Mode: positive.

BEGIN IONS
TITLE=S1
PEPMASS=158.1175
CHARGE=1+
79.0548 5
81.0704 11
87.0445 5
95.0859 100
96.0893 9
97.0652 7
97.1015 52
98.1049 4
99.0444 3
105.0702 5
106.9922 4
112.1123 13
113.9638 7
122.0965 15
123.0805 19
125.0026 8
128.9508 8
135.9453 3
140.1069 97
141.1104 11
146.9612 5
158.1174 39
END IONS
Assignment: Composition C8H16NO2+; not identified further. Eluted at 105 s.

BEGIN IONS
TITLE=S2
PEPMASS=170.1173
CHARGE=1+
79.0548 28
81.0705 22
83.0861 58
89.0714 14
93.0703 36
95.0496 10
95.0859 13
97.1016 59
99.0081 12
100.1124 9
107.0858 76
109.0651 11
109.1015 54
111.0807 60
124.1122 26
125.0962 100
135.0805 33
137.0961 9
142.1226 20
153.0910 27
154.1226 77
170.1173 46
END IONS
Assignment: C9H16NO2+; most likely C9H15NO2 as [M+H]+. No structure assigned. Eluted at 133 s.

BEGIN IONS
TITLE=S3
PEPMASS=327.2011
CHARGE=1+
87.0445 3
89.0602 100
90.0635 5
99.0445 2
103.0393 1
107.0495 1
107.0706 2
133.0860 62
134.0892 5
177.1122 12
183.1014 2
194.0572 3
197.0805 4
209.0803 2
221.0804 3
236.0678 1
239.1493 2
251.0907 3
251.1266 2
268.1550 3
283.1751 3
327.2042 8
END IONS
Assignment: C14H30O8, seen as [M+H]+; assigned to heptaethylene glycol, OCCOCCOCCOCCOCCOCCOCCO. Eluted at 113 s.
Structure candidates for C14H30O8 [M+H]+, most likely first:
- heptaethylene glycol, OCCOCCOCCOCCOCCOCCOCCO 0.94
- something else 0.06

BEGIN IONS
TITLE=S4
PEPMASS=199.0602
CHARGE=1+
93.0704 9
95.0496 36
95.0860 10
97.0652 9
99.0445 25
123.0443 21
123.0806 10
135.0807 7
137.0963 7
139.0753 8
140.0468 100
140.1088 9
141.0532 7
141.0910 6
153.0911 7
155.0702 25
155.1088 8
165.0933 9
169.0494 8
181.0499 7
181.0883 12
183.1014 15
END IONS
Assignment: C9H11O5+; most likely C9H10O5 as [M+H]+. No structure assigned. Eluted at 100 s.
Structure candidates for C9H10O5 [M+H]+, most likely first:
- Syringic acid, COc1cc(C(=O)O)cc(OC)c1O 0.12
- 3-Hydroxy-4,5-dimethoxybenzoic acid, COc1cc(C(=O)O)cc(O)c1OC 0.09
- something else 0.79

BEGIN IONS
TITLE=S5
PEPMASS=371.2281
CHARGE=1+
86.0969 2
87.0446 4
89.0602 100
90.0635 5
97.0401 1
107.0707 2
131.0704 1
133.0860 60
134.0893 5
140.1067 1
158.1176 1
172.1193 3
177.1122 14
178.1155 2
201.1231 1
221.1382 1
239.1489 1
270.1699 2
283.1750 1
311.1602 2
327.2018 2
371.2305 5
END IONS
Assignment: C16H34O9, seen as [M+H]+; assigned to Octaethylene glycol, OCCOCCOCCOCCOCCOCCOCCOCCO. Eluted at 122 s.
Structure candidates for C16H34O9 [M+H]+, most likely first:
- Octaethylene glycol, OCCOCCOCCOCCOCCOCCOCCOCCO 0.91
- something else 0.09

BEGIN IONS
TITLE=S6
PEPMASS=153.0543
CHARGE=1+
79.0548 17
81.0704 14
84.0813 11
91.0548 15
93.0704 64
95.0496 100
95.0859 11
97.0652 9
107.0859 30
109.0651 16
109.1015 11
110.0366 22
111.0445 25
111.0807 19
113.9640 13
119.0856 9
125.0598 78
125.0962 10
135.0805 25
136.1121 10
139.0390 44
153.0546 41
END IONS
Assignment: Precursor ion composition C8H9O3+; no structure assigned. Eluted at 112 s.

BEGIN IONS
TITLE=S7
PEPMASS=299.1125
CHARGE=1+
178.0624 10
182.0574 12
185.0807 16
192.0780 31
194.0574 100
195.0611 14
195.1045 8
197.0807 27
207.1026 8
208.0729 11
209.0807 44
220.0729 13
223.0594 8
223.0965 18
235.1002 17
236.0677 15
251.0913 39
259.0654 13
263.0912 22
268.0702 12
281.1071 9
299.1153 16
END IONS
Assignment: Composition C14H19O7+; not identified further. Eluted at 111 s.

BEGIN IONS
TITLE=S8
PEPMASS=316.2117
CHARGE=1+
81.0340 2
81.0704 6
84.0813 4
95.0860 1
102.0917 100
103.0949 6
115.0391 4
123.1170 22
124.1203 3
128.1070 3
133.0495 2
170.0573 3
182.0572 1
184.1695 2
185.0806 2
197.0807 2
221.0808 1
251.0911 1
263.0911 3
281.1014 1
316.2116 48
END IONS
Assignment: C16H30NO5+; most likely C16H29NO5 as [M+H]+. No structure assigned. Eluted at 108 s.
Structure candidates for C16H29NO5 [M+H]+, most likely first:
- COC(=O)CCC(=O)OCCN1C(C)(C)CC(O)CC1(C)C 0.11
- CC1(C)CC(OC(=O)CCCC(=O)O)CC(C)(C)N1CCO (in silico) 0.03
- COC(=O)CCC(=O)OC1CC(C)(C)N(CCO)C(C)(C)C1 (in silico) 0.03
- something else 0.83

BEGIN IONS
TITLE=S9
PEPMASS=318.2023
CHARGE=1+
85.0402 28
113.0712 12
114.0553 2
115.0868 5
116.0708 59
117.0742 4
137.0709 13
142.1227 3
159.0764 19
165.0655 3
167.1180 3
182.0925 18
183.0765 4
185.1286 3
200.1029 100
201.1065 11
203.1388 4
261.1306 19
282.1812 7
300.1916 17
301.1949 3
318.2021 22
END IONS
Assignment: Best ion formula, uncertain: C14H28N3O5+. Eluted at 102 s.

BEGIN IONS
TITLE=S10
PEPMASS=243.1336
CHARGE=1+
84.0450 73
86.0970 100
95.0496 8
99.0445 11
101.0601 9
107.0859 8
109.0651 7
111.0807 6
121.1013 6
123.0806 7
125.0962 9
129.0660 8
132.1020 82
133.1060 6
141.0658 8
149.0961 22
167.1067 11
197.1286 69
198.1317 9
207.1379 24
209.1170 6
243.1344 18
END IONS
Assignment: C11H19N2O4+; most likely C11H18N2O4 as [M+H]+. No structure assigned. Eluted at 122 s.
Structure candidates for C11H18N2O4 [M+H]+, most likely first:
- Pyroglutamylleucine, CC(C)CC(NC(=O)C1CCC(=O)N1)C(=O)O 0.13
- CC(C)CC1NC(=O)C(CCC(=O)O)NC1=O 0.03
- something else 0.84

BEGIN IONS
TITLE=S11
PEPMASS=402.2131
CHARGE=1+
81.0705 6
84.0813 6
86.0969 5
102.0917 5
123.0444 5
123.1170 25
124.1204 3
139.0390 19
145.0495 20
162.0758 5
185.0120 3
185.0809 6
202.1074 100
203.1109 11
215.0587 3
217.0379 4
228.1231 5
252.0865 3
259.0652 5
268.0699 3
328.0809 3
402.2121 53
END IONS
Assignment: C19H32NO8+; most likely C19H31NO8 as [M+H]+. No structure assigned. Eluted at 109 s.
Structure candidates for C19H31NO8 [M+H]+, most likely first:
- CC1(C)CC(OC(=O)CCC(=O)O)CC(C)(C)N1CCOC(=O)CCC(=O)O (in silico) 0.21
- something else 0.79

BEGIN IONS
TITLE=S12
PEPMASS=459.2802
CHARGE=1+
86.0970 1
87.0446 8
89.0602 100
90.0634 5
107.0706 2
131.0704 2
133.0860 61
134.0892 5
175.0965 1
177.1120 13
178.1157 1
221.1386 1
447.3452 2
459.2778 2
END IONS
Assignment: Tentative: decaethylene glycol (C20H42O11, [M+H]+), OCCOCCOCCOCCOCCOCCOCCOCCOCCOCCO, or a close isomer. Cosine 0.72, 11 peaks. Eluted at 137 s.

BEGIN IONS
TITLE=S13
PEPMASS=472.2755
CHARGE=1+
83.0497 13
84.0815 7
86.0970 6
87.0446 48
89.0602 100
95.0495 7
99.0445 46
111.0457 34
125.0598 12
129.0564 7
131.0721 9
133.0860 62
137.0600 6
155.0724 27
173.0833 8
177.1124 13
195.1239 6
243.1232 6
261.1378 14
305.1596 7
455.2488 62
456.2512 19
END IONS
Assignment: Composition C20H42NO11+; not identified further. Eluted at 128 s.

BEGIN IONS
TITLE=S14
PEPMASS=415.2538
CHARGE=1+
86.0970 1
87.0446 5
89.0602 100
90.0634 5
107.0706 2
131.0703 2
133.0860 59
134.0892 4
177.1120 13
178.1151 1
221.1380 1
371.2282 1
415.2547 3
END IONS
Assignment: Formula C18H38O10, ion [M+H]+. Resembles Nonaethylene glycol (C(COCCOCCOCCOCCO)OCCOCCOCCOCCO) but not peak for peak; possibly an isomer. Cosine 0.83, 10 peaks. Eluted at 130 s.

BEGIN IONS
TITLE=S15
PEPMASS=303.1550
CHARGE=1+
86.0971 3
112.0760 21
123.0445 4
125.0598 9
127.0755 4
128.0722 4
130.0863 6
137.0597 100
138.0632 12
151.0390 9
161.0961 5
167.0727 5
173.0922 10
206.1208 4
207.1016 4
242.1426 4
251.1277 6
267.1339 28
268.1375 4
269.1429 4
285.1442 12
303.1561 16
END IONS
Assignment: Best ion formula, uncertain: C13H23N2O6+. Eluted at 103 s.

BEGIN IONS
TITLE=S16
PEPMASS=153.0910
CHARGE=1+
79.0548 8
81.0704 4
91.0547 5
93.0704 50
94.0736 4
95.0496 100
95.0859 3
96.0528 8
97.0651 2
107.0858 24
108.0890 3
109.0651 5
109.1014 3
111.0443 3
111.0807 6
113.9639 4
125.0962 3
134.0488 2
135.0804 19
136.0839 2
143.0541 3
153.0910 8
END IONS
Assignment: Composition C9H13O2+; not identified further. Eluted at 118 s.

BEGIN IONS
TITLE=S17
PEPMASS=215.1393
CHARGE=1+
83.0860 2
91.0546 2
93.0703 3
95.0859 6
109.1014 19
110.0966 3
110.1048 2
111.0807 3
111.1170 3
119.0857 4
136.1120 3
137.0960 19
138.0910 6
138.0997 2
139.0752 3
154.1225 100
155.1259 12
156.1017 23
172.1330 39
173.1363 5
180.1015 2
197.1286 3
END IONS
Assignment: C10H19N2O3+; most likely C10H18N2O3 as [M+H]+. No structure assigned. Eluted at 135 s.
Structure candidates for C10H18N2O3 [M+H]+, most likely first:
- Dethiobiotin, CC1NC(=O)NC1CCCCCC(=O)O 0.39
- 2-[1-[(carbamoylamino)methyl]cyclohexyl]acetic acid, NC(=O)NCC1(CC(=O)O)CCCCC1 0.04
- something else 0.57

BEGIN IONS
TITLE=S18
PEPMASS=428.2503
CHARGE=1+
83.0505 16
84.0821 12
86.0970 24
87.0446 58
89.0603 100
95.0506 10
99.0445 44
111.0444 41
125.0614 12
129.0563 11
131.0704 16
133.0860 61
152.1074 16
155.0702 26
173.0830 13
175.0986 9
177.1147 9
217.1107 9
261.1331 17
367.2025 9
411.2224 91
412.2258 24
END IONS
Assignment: Composition C18H38NO10+; not identified further. Eluted at 121 s.

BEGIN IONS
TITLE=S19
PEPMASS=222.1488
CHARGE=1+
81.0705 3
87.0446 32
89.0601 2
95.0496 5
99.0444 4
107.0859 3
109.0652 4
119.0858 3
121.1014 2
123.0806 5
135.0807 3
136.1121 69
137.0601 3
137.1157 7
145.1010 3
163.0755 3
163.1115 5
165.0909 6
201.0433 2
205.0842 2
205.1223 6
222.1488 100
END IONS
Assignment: Composition C13H20NO2+; not identified further. Eluted at 109 s.

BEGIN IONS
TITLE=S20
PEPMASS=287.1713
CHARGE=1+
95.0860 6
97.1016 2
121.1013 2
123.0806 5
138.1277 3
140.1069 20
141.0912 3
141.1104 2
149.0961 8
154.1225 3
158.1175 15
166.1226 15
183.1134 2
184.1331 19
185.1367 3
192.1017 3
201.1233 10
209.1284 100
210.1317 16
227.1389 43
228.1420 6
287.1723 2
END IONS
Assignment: Formula only (level 4): C12H22N4O4, [M+H]+. Eluted at 132 s.

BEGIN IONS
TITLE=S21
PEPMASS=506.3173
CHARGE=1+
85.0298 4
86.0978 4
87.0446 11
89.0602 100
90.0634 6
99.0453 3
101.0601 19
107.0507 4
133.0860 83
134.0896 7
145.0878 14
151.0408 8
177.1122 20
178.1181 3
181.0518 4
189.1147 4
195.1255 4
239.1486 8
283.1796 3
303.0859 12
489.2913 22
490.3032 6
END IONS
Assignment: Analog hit: undecaethylene glycol | OCCOCCOCCOCCOCCOCCOCCOCCOCCOCCOCCO | [M+NH4]+ | delta -14.0157 | -CH2. (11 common, 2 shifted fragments) Likely C21H44O12, observed as [M+NH4]+. Treat the relationship as a lead only. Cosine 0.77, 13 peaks. Eluted at 131 s.

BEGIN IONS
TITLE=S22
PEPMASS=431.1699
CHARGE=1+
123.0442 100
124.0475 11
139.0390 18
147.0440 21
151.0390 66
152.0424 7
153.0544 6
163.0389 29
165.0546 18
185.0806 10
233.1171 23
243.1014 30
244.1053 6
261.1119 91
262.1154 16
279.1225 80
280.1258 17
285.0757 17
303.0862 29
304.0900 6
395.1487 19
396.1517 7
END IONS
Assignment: C23H27O8+; most likely C23H26O8 as [M+H]+. No structure assigned. Eluted at 107 s.

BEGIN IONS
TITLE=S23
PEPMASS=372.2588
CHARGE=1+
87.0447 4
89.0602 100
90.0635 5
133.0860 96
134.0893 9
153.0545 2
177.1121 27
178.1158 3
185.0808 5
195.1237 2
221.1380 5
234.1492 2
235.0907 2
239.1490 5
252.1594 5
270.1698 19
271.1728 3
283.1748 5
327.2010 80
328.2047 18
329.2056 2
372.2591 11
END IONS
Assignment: C16H38NO8+; most likely C16H34O8 as [M+NH4]+. No structure assigned. Eluted at 112 s.
Structure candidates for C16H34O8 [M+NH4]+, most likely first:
- CCOCCOCCOCCOCCOCCOCCOCCO 0.20
- something else 0.80

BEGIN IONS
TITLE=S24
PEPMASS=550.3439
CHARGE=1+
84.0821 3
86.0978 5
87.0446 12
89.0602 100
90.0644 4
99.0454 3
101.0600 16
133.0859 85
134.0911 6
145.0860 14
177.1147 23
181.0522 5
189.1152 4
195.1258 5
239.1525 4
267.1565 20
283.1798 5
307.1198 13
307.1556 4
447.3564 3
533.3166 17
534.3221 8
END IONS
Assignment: Composition C23H52NO13+; not identified further. Eluted at 137 s.

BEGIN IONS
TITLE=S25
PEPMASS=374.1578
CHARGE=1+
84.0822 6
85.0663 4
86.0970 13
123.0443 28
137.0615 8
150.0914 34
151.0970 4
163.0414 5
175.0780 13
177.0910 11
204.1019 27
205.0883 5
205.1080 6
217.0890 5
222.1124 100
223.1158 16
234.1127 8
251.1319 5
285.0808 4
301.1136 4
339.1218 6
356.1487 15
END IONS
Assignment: C20H24NO6+; most likely C20H23NO6 as [M+H]+. No structure assigned. Eluted at 125 s.

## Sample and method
Source given for the study: Bike
MS platform: Q Exactive
Preparation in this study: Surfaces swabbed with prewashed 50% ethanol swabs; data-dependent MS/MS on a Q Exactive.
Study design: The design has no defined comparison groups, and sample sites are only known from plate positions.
Extract: 50% ethanol swab
Material: swab of bike, helmet or lock surface
Setting: bike and helmet surfaces
Study: Wide MS Course Human Habitat Group 1
MassIVE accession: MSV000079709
